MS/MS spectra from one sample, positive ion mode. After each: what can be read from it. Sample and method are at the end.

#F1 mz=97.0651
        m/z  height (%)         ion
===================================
    51.0237           3
    53.0393           3
    55.0186           5 C3H3O+ loss of C3H6
    55.0549          24 C4H7+ loss of C2H2O
    67.0548           6 C5H7+ loss of CH2O
    69.0341         100 C4H5O+ loss of C2H4
    69.0705           8 C5H9+ loss of CO
    79.0183          26
    79.0547          14 C6H7+ loss of H2O
    80.0135           5
    95.0495           2
    97.0651          42 precursor
ID: Composition C6H9O+; not identified further. RT 0.1 min.
Ranked candidates: 2-cyclohexen-1-one, O=C1C=CCCC1 as [M+H]+ (0.10) | 5-hexenoic acid, C=CCCCC(=O)O as [M+H-H2O]+ (0.03) | something else (0.87)

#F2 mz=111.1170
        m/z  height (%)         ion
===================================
    53.0393           7 C4H5+ loss of C4H10
    55.0185          20
    55.0550          71 C4H7+ loss of C4H8
    64.9410           2
    65.0392          29
    67.0546          18 C5H7+ loss of C3H8
    67.9389           2
    69.0340           9
    69.0704         100 C5H9+ loss of C3H6
    71.0135           4
    83.0495          60
    83.0859           9 C6H11+ loss of C2H4
    91.0545          15
    93.0338          31
    93.0702          33
    95.0495           8
   101.0146           2
   104.0212           2
ID: Composition C8H15+; not identified further. RT 0.1 min.

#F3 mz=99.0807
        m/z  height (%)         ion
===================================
    53.0393          19 C4H5+ loss of C2H6O
    55.0549          12 C4H7+ loss of C2H4O
    57.0342          17 C3H5O+ loss of C3H6
    71.0133          15
    71.0497          65 C4H7O+ loss of C2H4
    72.0447           3
    79.0547          34
    81.0169          16
    81.0338           9
    81.0703         100 C6H9+ loss of H2O
    82.0289           2
    99.0807          21 precursor
ID: Ion C6H11O+, likely [M+H]+ of C6H10O; structure open. Class: Organooxygen compounds. RT 0.1 min.
Ranked candidates for C6H10O [M+H]+: hexenal, CCCC=CC=O (0.31) | Cyclohexanone, O=C1CCCCC1 (0.13) | 4-hexen-3-one, CC=CC(=O)CC (0.04) | something else (0.52)

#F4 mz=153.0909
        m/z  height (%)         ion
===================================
    55.0548           9 C4H7+ loss of C5H6O2
    69.0341           9 C4H5O+ loss of C5H8O
    69.0704          12 C5H9+ loss of C4H4O2
    79.0547          21 C6H7+ loss of C3H6O2
    81.0705           9 C6H9+ loss of C3H4O2
    93.0703          13 C7H9+ loss of C2H4O2
    95.0494          10 C6H7O+ loss of C3H6O
    95.0858          10 C7H11+ loss of C2H2O2
    97.0650          17 C6H9O+ loss of C3H4O
   107.0858          37 C8H11+ loss of CH2O2
   109.1018          10 C8H13+ loss of CO2
   111.0805          21 C7H11O+ loss of C2H2O
   121.0284          22
   125.0961          44 C8H13O+ loss of CO
   135.0802          76 C9H11O+ loss of H2O
   135.1167          11
   138.0675          29 C8H10O2+•
   153.0908         100 precursor
ID: Ion C9H13O2+, likely [M+H]+ of C9H12O2; structure open. RT 0.1 min.

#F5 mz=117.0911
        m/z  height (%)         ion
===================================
    55.0549          35 C4H7+ loss of C2H6O2
    57.0340           7 C3H5O+ loss of C3H8O
    57.0705          26 C4H9+ loss of C2H4O2
    69.0705           8 C5H9+ loss of CH4O2
    71.0496          14 C4H7O+ loss of C2H6O
    72.0449          86
    75.0444          43 C3H7O2+ loss of C3H6
    81.0702           8 C6H9+ loss of 2 H2O
    87.0445           8 C4H7O2+ loss of C2H6
    87.0681          10
    89.0601         100 C4H9O2+ loss of C2H4
    91.0546          13
   115.0542          44
   117.0911          30 precursor
ID: Ion C6H13O2+, likely [M+H]+ of C6H12O2; structure open. RT 0.2 min.
Ranked candidates for C6H12O2 [M+H]+: hexanoate, CCCCCC(=O)O (0.36) | 2-Methylvaleric Acid, CCCC(C)C(=O)O (0.11) | 4-Methylvaleric acid, CC(C)CCC(=O)O (0.05) | 2-ethylbutyric acid, CCC(CC)C(=O)O (0.04) | something else (0.44)

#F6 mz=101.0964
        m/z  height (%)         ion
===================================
    53.0392           3
    55.0185          31
    55.0549         100 C4H7+ loss of C2H6O
    57.0341           1
    57.0705           1
    59.0498          28 C3H7O+ loss of C3H6
    65.0030          10
    72.0449           2
    73.0289          43
    73.0652           3
    83.0245           8
    83.0495          26
    83.0859          16 C6H11+ loss of H2O
   101.0962           2 precursor
ID: Ion C6H13O+, likely [M+H]+ of C6H12O; structure open. RT 0.2 min.
Ranked candidates for C6H12O [M+H]+: 3-Hexen-1-ol, CCC=CCCO (0.27) | 1-hexen-3-ol, C=CC(O)CCC (0.07) | Methyl isobutyl ketone, CC(=O)CC(C)C (0.06) | 3-Methyl-1-penten-3-ol, C=CC(C)(O)CC (0.05) | something else (0.55)

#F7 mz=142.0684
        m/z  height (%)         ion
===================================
    52.9086           4
    55.0184           4
    59.9908           8 CH2NS+ loss of C6H10
    67.0550           4 C5H7+ loss of C2H5NS
    68.0501           8 C4H6N+ loss of C3H6S
    72.0452           4
    81.0702           6 C6H9+ loss of CH3NS
    88.0219           4 C3H6NS+ loss of C4H6
    91.0545          21 C7H7+ loss of H5NS
    96.0446          24
   108.0809          25 C7H10N+ loss of H2S
   109.0890          38
   114.0551           6
   124.0395           5
   125.0420          10 C7H9S+ loss of NH3
   142.0684         100 precursor
ID: Ion C7H12NS+, likely [M+H]+ of C7H11NS; structure open. RT 0.2 min.
Ranked candidates for C7H11NS [M+H]+: 1-pyrrolidin-2-ylidenepropane-2-thione, CC(=S)C=C1CCCN1 (0.11) | something else (0.89)

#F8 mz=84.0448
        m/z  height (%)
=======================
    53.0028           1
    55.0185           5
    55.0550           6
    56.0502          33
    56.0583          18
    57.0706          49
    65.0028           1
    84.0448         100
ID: Unknown. RT 0.2 min.

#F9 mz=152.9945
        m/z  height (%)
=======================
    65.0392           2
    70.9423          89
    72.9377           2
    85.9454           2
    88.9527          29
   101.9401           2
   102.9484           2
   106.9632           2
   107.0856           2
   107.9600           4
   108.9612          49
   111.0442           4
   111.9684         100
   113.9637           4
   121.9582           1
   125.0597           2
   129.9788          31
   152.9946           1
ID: Unknown. RT 0.4 min.

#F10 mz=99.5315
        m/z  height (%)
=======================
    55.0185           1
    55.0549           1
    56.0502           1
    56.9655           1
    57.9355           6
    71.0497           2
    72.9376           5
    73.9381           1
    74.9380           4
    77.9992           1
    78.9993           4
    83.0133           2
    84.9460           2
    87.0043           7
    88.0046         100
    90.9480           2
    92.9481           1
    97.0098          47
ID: Not annotated. RT 0.4 min.

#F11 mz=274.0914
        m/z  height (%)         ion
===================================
    60.0450          20   C2H6NO+
    86.0967           9   C5H12N+
    95.0494          10    C6H7O+
    96.0446          12   C5H6NO+
   110.0602           9   C6H8NO+
   120.0445          11   C7H6NO+
   121.0284         100   C7H5O2+
   122.0601          10   C7H8NO+
   123.0440          10   C7H7O2+
   150.0548          13  C8H8NO2+
   151.0388          19   C8H7O3+
   167.0336          43   C8H7O4+
   178.0497           9 C9H8NO3+ loss of C2H8O4
   179.0336          16 C9H7O4+ loss of C2H9NO3
   196.0602          13 C9H10NO4+ loss of C2H6O3
   197.0442          29 C9H9O5+ loss of C2H7NO2
   214.0705          11 C9H12NO5+ loss of C2H4O2
   274.0914          44 precursor
ID: Composition C11H16NO7+; not identified further. Class: Organooxygen compounds. RT 0.5 min.

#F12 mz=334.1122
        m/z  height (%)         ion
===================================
    60.0450          38   C2H6NO+
    95.0494          19    C6H7O+
   121.0285          79   C7H5O2+
   122.0599          17   C7H8NO+
   123.0441          22   C7H7O2+
   136.0393          18  C7H6NO2+
   150.0548          27  C8H8NO2+
   151.0389          36   C8H7O3+
   167.0337          33   C8H7O4+
   178.0495          24  C9H8NO3+
   179.0336          37   C9H7O4+
   182.0448          17  C8H8NO4+
   196.0604          30 C9H10NO4+
   197.0442          32   C9H9O5+
   214.0708          22 C9H12NO5+
   274.0915         100 C11H16NO7+ loss of C2H4O2
   316.1017          20
   334.1120          40 precursor
ID: Composition C13H20NO9+; not identified further. RT 0.5 min.

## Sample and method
Mass spectrometer: q-exactive plus
Run type: standard
Title: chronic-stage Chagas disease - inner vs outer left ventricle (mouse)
